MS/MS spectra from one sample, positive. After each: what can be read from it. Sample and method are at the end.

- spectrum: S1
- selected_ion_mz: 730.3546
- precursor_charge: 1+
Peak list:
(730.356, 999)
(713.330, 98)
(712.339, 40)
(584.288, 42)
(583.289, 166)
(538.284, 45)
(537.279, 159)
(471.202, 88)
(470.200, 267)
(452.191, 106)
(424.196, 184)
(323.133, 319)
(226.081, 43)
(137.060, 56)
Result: Not annotated. Elutes at 13.4 min.

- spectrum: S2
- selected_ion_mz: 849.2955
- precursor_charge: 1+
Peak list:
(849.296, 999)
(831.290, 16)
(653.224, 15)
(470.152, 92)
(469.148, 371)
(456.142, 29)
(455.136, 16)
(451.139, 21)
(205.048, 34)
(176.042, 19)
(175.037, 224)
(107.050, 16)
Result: Likely formula C42H50O17 ([M+Na]+, ion C42H50NaO17+). Elutes at 13.2 min.

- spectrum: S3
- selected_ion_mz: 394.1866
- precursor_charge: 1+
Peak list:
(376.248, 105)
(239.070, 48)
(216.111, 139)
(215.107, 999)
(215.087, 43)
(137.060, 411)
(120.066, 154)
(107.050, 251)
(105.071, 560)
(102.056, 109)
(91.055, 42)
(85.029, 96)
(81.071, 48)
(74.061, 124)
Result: Likely formula C20H24O7 ([M+NH4]+, ion C20H28NO7+). Likely class: Stilbenes. Elutes at 13.2 min.
Chance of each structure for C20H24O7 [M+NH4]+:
- OCC1OC(Oc2cc(O)cc(CCc3ccccc3)c2)C(O)C(O)C1O (in silico) (14%)
- OCC1OC(Oc2ccc(CCc3ccccc3)c(O)c2)C(O)C(O)C1O (3%)
- other (83%)

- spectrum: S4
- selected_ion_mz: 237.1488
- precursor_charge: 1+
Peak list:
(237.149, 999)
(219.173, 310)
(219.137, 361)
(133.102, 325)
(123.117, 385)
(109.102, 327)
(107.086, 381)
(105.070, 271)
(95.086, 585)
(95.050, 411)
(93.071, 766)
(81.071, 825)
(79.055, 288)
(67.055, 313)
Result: Ion formula C14H21O3+; adduct and structure open. Elutes at 13.3 min.

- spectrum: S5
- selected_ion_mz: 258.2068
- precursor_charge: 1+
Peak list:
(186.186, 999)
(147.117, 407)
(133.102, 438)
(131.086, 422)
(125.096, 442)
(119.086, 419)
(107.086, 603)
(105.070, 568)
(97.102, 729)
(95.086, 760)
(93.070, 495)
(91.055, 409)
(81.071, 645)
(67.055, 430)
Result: Ion formula C14H28NO3+; adduct and structure open. Elutes at 13.5 min.

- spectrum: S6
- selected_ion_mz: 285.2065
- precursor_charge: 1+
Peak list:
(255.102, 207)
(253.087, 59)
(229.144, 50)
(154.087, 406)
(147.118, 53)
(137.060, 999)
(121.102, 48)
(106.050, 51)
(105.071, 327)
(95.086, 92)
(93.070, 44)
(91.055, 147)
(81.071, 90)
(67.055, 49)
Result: Ion formula C16H29O4+; adduct and structure open. Elutes at 13.3 min.

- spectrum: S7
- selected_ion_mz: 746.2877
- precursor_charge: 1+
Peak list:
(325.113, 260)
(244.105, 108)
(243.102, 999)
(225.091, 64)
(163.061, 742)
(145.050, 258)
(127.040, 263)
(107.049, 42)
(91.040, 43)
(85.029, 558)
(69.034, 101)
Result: Likely formula C33H44O18 ([M+NH4]+, ion C33H48NO18+). Likely class: Stilbenes. Elutes at 13.3 min.

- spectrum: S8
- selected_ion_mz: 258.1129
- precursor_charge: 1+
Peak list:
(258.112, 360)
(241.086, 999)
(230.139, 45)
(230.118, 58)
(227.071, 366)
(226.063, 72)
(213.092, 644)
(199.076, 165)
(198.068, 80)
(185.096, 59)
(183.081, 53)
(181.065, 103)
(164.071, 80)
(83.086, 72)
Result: Ion formula C15H16NO3+; adduct and structure open. Elutes at 13.4 min.

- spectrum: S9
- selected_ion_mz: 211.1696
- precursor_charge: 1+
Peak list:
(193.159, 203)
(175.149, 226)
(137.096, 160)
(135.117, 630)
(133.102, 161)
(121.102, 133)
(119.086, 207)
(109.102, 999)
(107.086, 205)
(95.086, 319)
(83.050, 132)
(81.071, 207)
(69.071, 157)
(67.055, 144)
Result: Ion formula C13H23O2+; adduct and structure open. Elutes at 13.2 min.

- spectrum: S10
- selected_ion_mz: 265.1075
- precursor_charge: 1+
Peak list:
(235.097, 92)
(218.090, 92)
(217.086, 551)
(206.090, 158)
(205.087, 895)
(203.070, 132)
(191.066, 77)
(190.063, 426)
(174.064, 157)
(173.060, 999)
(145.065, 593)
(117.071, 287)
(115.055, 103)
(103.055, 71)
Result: Ion formula C14H17O5+; adduct and structure open. Elutes at 13.3 min.

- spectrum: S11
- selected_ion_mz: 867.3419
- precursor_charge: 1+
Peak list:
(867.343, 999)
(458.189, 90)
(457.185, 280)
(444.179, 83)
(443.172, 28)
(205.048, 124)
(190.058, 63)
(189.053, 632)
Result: Unknown. Elutes at 13.2 min.

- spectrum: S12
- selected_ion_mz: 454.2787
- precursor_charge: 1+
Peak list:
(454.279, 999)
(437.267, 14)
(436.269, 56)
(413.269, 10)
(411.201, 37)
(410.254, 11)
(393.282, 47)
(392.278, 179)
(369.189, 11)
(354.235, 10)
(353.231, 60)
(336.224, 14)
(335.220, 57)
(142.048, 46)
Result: Likely formula C22H41NO7 ([M+Na]+, ion C22H41NNaO7+). Elutes at 13.2 min.

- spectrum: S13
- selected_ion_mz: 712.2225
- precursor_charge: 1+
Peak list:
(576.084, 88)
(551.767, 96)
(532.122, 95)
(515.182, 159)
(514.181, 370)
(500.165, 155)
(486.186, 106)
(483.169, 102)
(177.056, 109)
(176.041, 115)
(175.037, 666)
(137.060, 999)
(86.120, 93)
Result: Unassigned. Elutes at 13.5 min.

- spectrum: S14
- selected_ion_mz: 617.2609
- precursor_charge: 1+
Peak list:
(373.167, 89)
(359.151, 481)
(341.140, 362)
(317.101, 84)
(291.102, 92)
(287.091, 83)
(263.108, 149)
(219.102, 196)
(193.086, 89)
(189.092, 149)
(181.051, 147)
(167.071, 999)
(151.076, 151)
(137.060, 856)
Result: Likely formula C32H40O12 ([M+H]+, ion C32H41O12+). Elutes at 13.4 min.

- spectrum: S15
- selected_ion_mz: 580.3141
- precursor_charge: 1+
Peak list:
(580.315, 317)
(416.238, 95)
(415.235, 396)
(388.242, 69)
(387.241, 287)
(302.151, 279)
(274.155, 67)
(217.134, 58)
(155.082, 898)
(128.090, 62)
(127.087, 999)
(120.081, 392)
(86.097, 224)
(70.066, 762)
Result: Likely formula C31H41N5O6 ([M+H]+, ion C31H42N5O6+). Elutes at 13.5 min.
Chance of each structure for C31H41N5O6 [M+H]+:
- CCC(C)C(NC(=O)C(Cc1ccccc1)NC(=O)C1CCCN1C(=O)CN)C(=O)NC(Cc1ccccc1)C(=O)O (in silico) (12%)
- other (88%)

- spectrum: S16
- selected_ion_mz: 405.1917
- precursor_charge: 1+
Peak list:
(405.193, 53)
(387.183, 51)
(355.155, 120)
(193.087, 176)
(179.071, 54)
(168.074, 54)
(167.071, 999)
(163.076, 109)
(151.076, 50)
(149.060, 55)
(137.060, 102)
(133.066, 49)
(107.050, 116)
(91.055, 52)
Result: Ion formula C22H29O7+; adduct and structure open. Elutes at 13.4 min.

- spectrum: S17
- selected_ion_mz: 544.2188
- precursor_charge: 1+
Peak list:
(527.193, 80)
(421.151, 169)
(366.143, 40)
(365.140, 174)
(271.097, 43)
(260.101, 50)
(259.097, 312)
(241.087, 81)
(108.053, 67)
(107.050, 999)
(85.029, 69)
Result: Likely formula C28H30O10 ([M+NH4]+, ion C28H34NO10+). Elutes at 13.4 min.

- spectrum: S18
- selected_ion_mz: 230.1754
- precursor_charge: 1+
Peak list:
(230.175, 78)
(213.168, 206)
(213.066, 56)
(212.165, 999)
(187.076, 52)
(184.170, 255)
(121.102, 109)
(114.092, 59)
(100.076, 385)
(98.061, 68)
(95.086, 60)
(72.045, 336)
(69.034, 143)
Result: Likely formula C12H23NO3 ([M+H]+, ion C12H24NO3+). Elutes at 13.2 min.
Chance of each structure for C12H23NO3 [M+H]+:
- 10-(dimethylamino)-10-oxodecanoic acid, CN(C)C(=O)CCCCCCCCC(=O)O (in silico) (21%)
- other (79%)

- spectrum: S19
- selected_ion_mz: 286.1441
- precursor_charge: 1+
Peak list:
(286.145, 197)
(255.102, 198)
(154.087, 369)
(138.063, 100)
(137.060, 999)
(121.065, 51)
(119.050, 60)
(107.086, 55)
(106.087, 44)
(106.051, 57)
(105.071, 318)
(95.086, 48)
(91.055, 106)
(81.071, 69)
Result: Likely formula C17H19NO3 ([M+H]+, ion C17H20NO3+). Elutes at 13.3 min.
Chance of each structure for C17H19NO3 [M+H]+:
- N-[2-(3,4-dihydroxyphenyl)ethyl]-3-phenylpropanamide, O=C(CCc1ccccc1)NCCc1ccc(O)c(O)c1 (24%)
- other (76%)

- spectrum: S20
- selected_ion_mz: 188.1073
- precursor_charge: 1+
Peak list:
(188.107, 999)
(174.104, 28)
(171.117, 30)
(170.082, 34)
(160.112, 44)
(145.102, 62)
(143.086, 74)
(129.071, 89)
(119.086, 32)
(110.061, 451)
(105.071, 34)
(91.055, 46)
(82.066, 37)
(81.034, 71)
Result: Ion formula C12H14NO+; adduct and structure open. Elutes at 13.4 min.

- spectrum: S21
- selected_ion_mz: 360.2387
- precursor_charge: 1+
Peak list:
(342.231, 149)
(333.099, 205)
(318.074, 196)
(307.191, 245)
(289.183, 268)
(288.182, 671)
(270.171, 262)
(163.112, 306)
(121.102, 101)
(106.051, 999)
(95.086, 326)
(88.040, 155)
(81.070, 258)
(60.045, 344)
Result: Likely formula C18H33NO6 ([M+H]+, ion C18H34NO6+). Elutes at 13.2 min.

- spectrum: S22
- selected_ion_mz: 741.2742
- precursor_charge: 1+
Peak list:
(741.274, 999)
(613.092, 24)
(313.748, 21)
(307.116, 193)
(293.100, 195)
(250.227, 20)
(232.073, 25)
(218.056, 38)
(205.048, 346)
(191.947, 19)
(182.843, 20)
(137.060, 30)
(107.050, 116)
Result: No annotation. Elutes at 13.5 min.

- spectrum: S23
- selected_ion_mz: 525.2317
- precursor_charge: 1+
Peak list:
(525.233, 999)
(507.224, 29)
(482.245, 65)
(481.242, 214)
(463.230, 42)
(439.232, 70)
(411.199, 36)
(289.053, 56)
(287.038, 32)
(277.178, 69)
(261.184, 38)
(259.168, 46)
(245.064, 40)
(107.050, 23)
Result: Likely formula C24H38O11 ([M+Na]+, ion C24H38NaO11+). Elutes at 13.2 min.

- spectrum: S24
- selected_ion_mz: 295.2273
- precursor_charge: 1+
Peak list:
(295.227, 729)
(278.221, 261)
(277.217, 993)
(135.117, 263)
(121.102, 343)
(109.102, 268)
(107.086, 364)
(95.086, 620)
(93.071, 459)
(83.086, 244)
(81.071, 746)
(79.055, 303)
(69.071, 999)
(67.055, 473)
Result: Ion formula C18H31O3+; adduct and structure open. Elutes at 13.5 min.

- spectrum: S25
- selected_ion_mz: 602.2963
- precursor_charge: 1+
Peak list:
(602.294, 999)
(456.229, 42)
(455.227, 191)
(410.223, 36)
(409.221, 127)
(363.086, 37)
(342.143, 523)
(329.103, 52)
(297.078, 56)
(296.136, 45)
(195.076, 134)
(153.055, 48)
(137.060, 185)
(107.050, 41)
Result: No annotation. Elutes at 13.5 min.

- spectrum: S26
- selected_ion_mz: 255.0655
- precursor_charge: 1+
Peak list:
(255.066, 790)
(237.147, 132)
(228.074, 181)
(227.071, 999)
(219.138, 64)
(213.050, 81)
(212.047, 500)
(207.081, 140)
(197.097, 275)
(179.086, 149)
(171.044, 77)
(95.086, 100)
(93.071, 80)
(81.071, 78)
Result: Ion formula C15H11O4+; adduct and structure open. Elutes at 13.3 min.

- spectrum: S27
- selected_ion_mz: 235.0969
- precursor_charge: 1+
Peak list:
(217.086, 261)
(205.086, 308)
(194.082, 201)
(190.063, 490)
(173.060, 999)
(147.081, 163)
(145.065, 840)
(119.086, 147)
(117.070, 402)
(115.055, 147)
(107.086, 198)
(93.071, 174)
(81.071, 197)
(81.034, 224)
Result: Ion formula C13H15O4+; adduct and structure open. Elutes at 13.4 min.

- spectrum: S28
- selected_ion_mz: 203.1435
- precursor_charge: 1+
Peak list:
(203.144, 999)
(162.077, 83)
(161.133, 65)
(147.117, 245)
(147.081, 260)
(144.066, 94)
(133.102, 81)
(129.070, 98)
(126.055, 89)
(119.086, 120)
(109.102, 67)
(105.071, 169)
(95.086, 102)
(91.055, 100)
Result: Ion formula C14H19O+; adduct and structure open. Elutes at 13.5 min.

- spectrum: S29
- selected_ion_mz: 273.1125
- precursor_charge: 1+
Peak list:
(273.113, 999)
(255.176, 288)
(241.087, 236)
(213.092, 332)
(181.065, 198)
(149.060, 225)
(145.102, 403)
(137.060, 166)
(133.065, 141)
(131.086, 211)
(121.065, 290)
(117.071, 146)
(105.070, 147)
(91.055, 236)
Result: Ion formula C16H17O4+; adduct and structure open. Elutes at 13.3 min.

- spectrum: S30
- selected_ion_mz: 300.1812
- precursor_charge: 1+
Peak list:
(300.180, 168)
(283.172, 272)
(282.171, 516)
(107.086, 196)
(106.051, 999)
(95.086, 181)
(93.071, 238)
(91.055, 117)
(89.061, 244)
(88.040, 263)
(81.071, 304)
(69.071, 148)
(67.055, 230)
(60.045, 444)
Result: Ion formula C15H26NO5+; adduct and structure open. Elutes at 13.3 min.

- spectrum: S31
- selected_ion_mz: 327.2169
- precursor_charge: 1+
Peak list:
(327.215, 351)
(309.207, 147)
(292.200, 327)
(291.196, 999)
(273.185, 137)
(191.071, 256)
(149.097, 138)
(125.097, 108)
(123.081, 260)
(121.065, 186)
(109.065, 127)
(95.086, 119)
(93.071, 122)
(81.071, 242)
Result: Ion formula C18H31O5+; adduct and structure open. Elutes at 13.5 min.

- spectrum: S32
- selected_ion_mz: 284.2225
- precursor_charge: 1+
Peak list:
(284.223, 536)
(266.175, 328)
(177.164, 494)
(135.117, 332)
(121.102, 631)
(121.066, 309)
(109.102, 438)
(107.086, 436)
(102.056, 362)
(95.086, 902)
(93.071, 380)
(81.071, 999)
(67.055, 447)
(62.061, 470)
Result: Ion formula C16H30NO3+; adduct and structure open. Elutes at 13.4 min.

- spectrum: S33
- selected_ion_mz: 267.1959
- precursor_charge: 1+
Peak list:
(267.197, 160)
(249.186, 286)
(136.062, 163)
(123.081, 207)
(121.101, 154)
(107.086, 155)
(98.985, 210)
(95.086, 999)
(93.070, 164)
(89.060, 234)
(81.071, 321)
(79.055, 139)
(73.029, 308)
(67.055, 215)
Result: Ion formula C16H27O3+; adduct and structure open. Elutes at 13.2 min.

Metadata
Organism: Cyrtopodium glutiniferum
Acquired on: Q Exactive Plus
Study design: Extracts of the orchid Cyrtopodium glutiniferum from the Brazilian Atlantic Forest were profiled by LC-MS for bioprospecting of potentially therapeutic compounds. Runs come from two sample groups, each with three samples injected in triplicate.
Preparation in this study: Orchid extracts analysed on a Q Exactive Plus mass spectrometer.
Project: Cyrtopodium glutiniferum Atlantic Forest
